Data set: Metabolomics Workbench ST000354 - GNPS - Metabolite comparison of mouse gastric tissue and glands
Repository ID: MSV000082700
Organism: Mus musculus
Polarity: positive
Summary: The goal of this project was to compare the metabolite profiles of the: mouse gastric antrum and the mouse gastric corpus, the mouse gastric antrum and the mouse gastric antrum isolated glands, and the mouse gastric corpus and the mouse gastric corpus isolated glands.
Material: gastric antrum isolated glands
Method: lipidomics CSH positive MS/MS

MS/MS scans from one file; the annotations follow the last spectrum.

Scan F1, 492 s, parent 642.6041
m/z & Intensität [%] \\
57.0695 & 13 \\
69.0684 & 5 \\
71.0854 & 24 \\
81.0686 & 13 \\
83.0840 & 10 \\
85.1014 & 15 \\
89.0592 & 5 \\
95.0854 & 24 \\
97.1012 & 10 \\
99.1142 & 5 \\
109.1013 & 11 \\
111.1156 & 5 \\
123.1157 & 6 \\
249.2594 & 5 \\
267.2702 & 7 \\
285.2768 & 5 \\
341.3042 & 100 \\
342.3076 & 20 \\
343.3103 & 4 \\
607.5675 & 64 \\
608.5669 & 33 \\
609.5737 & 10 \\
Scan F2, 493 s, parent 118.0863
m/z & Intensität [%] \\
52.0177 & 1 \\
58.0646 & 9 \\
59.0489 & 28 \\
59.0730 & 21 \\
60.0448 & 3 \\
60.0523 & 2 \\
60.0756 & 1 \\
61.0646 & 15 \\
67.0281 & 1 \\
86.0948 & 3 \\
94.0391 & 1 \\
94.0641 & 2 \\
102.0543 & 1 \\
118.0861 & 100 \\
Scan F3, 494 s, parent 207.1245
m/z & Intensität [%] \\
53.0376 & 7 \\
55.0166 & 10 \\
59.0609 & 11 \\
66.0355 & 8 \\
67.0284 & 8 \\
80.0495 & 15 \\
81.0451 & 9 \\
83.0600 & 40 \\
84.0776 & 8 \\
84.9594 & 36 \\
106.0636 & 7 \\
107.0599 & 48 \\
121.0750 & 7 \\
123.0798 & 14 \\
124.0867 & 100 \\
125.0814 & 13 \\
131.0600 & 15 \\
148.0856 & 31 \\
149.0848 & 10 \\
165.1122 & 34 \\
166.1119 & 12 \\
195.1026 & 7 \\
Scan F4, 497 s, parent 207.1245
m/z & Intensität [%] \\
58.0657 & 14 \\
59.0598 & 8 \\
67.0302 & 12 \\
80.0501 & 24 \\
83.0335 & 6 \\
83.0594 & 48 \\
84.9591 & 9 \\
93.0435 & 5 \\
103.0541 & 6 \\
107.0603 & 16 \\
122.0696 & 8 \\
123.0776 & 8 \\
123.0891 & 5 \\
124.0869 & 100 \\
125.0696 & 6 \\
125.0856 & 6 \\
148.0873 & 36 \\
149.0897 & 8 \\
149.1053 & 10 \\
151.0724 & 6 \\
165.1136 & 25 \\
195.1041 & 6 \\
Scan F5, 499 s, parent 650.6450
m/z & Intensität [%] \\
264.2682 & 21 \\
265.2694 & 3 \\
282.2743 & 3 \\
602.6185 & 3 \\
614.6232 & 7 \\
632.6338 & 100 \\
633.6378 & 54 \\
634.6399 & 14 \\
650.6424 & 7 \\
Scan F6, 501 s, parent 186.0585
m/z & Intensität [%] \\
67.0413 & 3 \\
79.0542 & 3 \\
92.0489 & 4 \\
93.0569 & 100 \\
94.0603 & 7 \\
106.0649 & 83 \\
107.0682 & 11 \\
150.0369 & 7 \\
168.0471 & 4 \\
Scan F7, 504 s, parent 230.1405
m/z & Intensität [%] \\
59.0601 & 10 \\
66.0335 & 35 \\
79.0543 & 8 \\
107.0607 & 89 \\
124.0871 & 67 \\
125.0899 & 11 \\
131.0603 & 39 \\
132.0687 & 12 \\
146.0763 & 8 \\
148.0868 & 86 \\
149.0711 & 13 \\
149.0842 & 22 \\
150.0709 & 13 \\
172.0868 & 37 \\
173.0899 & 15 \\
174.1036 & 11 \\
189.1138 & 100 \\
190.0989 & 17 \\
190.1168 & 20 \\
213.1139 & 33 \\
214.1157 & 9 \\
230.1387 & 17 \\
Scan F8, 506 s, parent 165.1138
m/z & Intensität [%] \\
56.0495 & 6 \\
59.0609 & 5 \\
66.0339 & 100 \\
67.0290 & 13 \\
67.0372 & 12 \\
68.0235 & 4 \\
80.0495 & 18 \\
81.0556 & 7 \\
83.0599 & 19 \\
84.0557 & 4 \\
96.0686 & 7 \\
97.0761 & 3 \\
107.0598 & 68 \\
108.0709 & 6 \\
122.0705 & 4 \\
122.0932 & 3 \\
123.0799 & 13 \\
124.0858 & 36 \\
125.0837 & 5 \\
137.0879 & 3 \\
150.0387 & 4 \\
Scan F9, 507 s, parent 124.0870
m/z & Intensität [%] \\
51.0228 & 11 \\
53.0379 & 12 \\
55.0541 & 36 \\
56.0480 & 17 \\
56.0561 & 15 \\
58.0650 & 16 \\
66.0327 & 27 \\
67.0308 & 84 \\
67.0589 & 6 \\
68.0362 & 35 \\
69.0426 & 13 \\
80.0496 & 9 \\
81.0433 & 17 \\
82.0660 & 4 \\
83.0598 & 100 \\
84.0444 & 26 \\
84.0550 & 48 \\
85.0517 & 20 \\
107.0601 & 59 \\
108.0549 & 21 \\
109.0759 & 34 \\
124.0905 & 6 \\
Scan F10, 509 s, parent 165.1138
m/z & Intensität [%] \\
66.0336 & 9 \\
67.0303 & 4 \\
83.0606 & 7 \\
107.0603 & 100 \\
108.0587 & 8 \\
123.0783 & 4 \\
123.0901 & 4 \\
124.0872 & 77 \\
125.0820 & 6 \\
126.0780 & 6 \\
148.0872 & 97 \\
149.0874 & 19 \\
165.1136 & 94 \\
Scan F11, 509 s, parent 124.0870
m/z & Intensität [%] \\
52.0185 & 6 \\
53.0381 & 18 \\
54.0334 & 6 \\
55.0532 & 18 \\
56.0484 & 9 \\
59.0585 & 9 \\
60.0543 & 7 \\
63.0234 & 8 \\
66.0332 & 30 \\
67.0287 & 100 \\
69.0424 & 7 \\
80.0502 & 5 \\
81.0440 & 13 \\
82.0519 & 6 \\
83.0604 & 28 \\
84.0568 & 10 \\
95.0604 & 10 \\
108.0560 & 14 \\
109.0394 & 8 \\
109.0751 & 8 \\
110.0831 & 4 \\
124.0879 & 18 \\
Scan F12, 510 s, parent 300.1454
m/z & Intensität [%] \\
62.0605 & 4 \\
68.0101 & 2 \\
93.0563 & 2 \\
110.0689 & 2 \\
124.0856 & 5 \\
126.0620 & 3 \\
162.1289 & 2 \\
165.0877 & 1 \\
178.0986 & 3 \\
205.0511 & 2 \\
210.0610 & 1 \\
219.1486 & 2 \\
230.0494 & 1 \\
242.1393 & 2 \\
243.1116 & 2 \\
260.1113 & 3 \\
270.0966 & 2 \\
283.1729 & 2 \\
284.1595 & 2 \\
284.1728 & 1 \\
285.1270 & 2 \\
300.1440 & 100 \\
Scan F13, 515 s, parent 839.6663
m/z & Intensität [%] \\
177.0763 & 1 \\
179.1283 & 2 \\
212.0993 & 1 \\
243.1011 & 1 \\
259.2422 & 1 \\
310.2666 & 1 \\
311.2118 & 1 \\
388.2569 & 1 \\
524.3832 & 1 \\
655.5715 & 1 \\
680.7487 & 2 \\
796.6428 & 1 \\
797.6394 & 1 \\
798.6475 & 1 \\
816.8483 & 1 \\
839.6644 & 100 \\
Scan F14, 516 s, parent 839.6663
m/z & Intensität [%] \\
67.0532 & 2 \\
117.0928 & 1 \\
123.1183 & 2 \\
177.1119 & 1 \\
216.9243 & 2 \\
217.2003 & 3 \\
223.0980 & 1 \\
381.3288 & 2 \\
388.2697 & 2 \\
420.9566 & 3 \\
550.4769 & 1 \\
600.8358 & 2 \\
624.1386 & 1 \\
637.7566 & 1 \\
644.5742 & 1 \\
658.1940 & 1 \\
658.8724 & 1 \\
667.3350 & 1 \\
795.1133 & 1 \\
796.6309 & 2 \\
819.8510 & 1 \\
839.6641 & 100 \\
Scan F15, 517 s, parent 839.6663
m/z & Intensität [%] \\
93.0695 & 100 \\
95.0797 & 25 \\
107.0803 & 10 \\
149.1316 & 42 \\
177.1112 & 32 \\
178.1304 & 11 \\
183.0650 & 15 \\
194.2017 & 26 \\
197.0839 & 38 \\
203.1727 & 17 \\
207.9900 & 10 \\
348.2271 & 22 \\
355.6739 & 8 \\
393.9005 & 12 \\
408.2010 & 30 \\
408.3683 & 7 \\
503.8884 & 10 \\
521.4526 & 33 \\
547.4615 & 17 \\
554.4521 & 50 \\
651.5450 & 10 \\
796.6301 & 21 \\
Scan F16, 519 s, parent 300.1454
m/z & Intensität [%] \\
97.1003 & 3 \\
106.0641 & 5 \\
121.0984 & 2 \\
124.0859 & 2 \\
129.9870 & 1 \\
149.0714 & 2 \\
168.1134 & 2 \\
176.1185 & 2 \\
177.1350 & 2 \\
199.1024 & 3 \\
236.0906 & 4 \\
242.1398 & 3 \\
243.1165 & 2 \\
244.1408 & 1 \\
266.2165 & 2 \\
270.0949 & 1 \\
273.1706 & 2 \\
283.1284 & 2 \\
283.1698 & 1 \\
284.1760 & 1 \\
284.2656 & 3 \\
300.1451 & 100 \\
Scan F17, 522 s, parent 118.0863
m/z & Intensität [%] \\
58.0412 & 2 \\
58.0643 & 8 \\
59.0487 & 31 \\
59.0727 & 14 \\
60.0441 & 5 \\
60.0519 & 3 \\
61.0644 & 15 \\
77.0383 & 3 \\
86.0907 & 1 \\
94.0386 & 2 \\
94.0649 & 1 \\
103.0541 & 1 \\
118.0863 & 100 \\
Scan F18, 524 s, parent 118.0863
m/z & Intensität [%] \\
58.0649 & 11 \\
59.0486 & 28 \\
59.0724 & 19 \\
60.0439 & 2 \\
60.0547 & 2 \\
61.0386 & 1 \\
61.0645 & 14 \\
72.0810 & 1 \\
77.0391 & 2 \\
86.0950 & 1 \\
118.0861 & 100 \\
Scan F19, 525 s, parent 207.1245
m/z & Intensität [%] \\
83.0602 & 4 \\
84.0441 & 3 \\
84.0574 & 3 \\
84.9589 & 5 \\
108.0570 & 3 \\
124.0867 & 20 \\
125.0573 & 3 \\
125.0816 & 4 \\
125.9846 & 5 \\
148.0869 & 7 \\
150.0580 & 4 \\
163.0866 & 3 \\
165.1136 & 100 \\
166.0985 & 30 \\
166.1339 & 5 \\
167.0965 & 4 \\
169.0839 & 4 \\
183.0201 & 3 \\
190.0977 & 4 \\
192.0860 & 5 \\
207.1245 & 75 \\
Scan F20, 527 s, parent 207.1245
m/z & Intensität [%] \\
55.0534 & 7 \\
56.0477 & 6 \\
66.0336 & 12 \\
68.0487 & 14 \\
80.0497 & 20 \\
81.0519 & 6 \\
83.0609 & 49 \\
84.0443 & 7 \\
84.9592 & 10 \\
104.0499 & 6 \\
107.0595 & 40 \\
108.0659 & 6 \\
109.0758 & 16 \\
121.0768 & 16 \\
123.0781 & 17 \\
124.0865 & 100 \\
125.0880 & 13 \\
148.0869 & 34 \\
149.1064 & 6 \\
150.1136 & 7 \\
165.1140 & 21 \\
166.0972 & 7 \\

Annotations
F1 (642.6041): [M+NH4]+ of DG 18:0_18:0, C39H76O5 (rule-based lipid annotation).
Peak assignments: 57.0695 C4H9+; 71.0854 C5H11+; 85.1014 C6H13+; 95.0854 C7H11+; 97.1012 C7H13+; 109.1013 C8H13+; 341.3042 C21H41O3+; 607.5675 C39H75O4+ loss of H2O + NH3
F2 (118.0863): Ion formula C5H12NO2+; adduct and structure open. (p = 1.00).
Ranked candidates for C5H12NO2 [M]+: methoxycarbonyl(trimethyl)azanium, COC(=O)[N+](C)(C)C, p=0.25; C[N+](C)(C)COC=O (in silico), p=0.04; something else, p=0.71
Peak assignments: 52.0177 C3H2N+ loss of C2H10O2; 58.0646 C3H8N+ loss of C2H4O2; 59.0489 C3H7O+ loss of C2H5NO; 60.0448 C2H6NO+ loss of C3H6O; 61.0646 C3H9O+ loss of C2H3NO; 102.0543 C4H8NO2+ loss of CH4; 118.0861 C5H12NO2+ precursor
F3 (207.1245): Ion formula C10H15N4O+; adduct and structure open. (p = 0.91).
Peak assignments: 53.0376 C4H5+ loss of C6H10N4O; 59.0609 C2H7N2+ loss of C8H8N2O; 67.0284 C3H3N2+ loss of C7H12N2O; 80.0495 C5H6N+ loss of C5H9N3O; 81.0451 C4H5N2+ loss of C6H10N2O; 83.0600 C4H7N2+ loss of C6H8N2O; 107.0599 C6H7N2+ loss of C4H8N2O; 121.0750 C7H9N2+ loss of C3H6N2O; 123.0798 C8H11O+ loss of C2H4N4; 124.0867 C6H10N3+ loss of C4H5NO; 125.0814 C5H9N4+ loss of C5H6O; 131.0600 C8H7N2+ loss of C2H8N2O
F4 (207.1245): Ion formula C10H15N4O+; adduct and structure open.
Peak assignments: 58.0657 C3H8N+ loss of C7H7N3O; 59.0598 C2H7N2+ loss of C8H8N2O; 80.0501 C5H6N+ loss of C5H9N3O; 83.0594 C4H7N2+ loss of C6H8N2O; 103.0541 C8H7+ loss of C2H8N4O; 107.0603 C6H7N2+ loss of C4H8N2O; 124.0869 C6H10N3+ loss of C4H5NO; 148.0873 C8H10N3+ loss of C2H5NO; 165.1136 C8H13N4+ loss of C2H2O
F5 (650.6450): Lipid Cer 42:1;O2 (C42H83NO3, [M+H]+); chains and positions are not fixed. (p = 0.91).
Peak assignments: 264.2682 C18H34N+; 614.6232 C42H80NO+ loss of 2 H2O; 632.6338 C42H82NO2+ loss of H2O; 650.6424 C42H84NO3+ precursor
F6 (186.0585): Likely formula C8H11NO2S ([M+H]+, ion C8H12NO2S+). Likely class: Pyridines and derivatives. (p = 0.99).
Peak assignments: 92.0489 C6H6N+ loss of C2H6O2S; 93.0569 C6H7N+•; 106.0649 C7H8N+ loss of CH4O2S; 150.0369 C8H8NS+ loss of 2 H2O; 168.0471 C8H10NOS+ loss of H2O
F7 (230.1405): Ion formula C12H16N5+; adduct and structure open. Likely class: Diazines.
Peak assignments: 59.0601 C2H7N2+ loss of C10H9N3; 66.0335 C4H4N+ loss of C8H12N4; 79.0543 C6H7+ loss of C6H9N5; 107.0607 C6H7N2+ loss of C6H9N3; 124.0871 C6H10N3+ loss of C6H6N2; 131.0603 C8H7N2+ loss of C4H9N3; 132.0687 C8H8N2+•; 148.0868 C8H10N3+ loss of C4H6N2; 172.0868 C10H10N3+ loss of C2H6N2; 189.1138 C10H13N4+ loss of C2H3N; 213.1139 C12H13N4+ loss of NH3; 230.1387 C12H16N5+ precursor
F8 (165.1138): Ion formula C8H13N4+; adduct and structure open. (p = 1.00).
Peak assignments: 56.0495 C3H6N+ loss of C5H7N3; 59.0609 C2H7N2+ loss of C6H6N2; 66.0339 C4H4N+ loss of C4H9N3; 67.0290 C3H3N2+ loss of C5H10N2; 80.0495 C5H6N+ loss of C3H7N3; 83.0599 C4H7N2+ loss of C4H6N2; 107.0598 C6H7N2+ loss of C2H6N2; 122.0705 C6H8N3+ loss of C2H5N; 123.0799 C6H9N3+•; 124.0858 C6H10N3+ loss of C2H3N
F9 (124.0870): Ion formula C6H10N3+; adduct and structure open.
Peak assignments: 51.0228 C4H3+ loss of C2H7N3; 53.0379 C4H5+ loss of C2H5N3; 55.0541 C4H7+ loss of C2H3N3; 58.0650 C3H8N+ loss of C3H2N2; 80.0496 C5H6N+ loss of CH4N2; 83.0598 C4H7N2+ loss of C2H3N; 84.0550 C3H6N3+ loss of C3H4; 107.0601 C6H7N2+ loss of NH3; 108.0549 C5H6N3+ loss of CH4
F10 (165.1138): Ion formula C8H13N4+; adduct and structure open.
Peak assignments: 66.0336 C4H4N+ loss of C4H9N3; 83.0606 C4H7N2+ loss of C4H6N2; 107.0603 C6H7N2+ loss of C2H6N2; 124.0872 C6H10N3+ loss of C2H3N; 125.0820 C5H9N4+ loss of C3H4; 148.0872 C8H10N3+ loss of NH3; 165.1136 C8H13N4+ precursor
F11 (124.0870): Likely formula C6H9N3 ([M+H]+, ion C6H10N3+). Likely class: Diazines. (p = 0.96).
Ranked candidates for C6H9N3 [M+H]+: 2-amino-4,6-dimethylpyrimidine, Cc1cc(C)nc(N)n1, p=0.18; CC1=NC(C)=NC(=N)C1 (in silico), p=0.03; something else, p=0.79
Peak assignments: 52.0185 C3H2N+ loss of C3H8N2; 53.0381 C4H5+ loss of C2H5N3; 54.0334 C3H4N+ loss of C3H6N2; 55.0532 C4H7+ loss of C2H3N3; 63.0234 C5H3+ loss of CH7N3; 66.0332 C4H4N+ loss of C2H6N2; 67.0287 C3H3N2+ loss of C3H7N; 80.0502 C5H6N+ loss of CH4N2; 81.0440 C4H5N2+ loss of C2H5N; 83.0604 C4H7N2+ loss of C2H3N; 95.0604 C5H7N2+ loss of CH3N; 108.0560 C5H6N3+ loss of CH4; 124.0879 C6H10N3+ precursor
F12 (300.1454): Unassigned.
F13 (839.6663): No confident match or formula.
F14 (839.6663): Unknown.
F15 (839.6663): Unassigned.
F16 (300.1454): No annotation.
F17 (118.0863): Ion formula C5H12NO2+; adduct and structure open.
Ranked candidates for C5H12NO2 [M]+: methoxycarbonyl(trimethyl)azanium, COC(=O)[N+](C)(C)C, p=0.25; C[N+](C)(C)COC=O (in silico), p=0.04; something else, p=0.71
Peak assignments: 58.0643 C3H8N+ loss of C2H4O2; 59.0487 C3H7O+ loss of C2H5NO; 60.0441 C2H6NO+ loss of C3H6O; 61.0644 C3H9O+ loss of C2H3NO; 118.0863 C5H12NO2+ precursor
F18 (118.0863): Ion formula C5H12NO2+; adduct and structure open.
Ranked candidates for C5H12NO2 [M]+: methoxycarbonyl(trimethyl)azanium, COC(=O)[N+](C)(C)C, p=0.26; C[N+](C)(C)COC=O (in silico), p=0.04; something else, p=0.70
Peak assignments: 58.0649 C3H8N+ loss of C2H4O2; 59.0486 C3H7O+ loss of C2H5NO; 60.0439 C2H6NO+ loss of C3H6O; 61.0645 C3H9O+ loss of C2H3NO; 118.0861 C5H12NO2+ precursor
F19 (207.1245): Likely formula C10H14N4O ([M+H]+, ion C10H15N4O+). (p = 0.82).
Peak assignments: 83.0602 C4H7N2+ loss of C6H8N2O; 124.0867 C6H10N3+ loss of C4H5NO; 148.0869 C8H10N3+ loss of C2H5NO; 165.1136 C8H13N4+ loss of C2H2O; 207.1245 C10H15N4O+ precursor
F20 (207.1245): Ion formula C10H15N4O+; adduct and structure open. (p = 0.91).
Peak assignments: 55.0534 C4H7+ loss of C6H8N4O; 66.0336 C4H4N+ loss of C6H11N3O; 68.0487 C4H6N+ loss of C6H9N3O; 80.0497 C5H6N+ loss of C5H9N3O; 83.0609 C4H7N2+ loss of C6H8N2O; 84.0443 C4H6NO+ loss of C6H9N3; 104.0499 C7H6N+ loss of C3H9N3O; 107.0595 C6H7N2+ loss of C4H8N2O; 109.0758 C6H9N2+ loss of C4H6N2O; 121.0768 C7H9N2+ loss of C3H6N2O; 123.0781 C6H9N3+•; 124.0865 C6H10N3+ loss of C4H5NO; 148.0869 C8H10N3+ loss of C2H5NO; 149.1064 C9H13N2+ loss of CH2N2O; 165.1140 C8H13N4+ loss of C2H2O; 166.0972 C8H12N3O+ loss of C2H3N
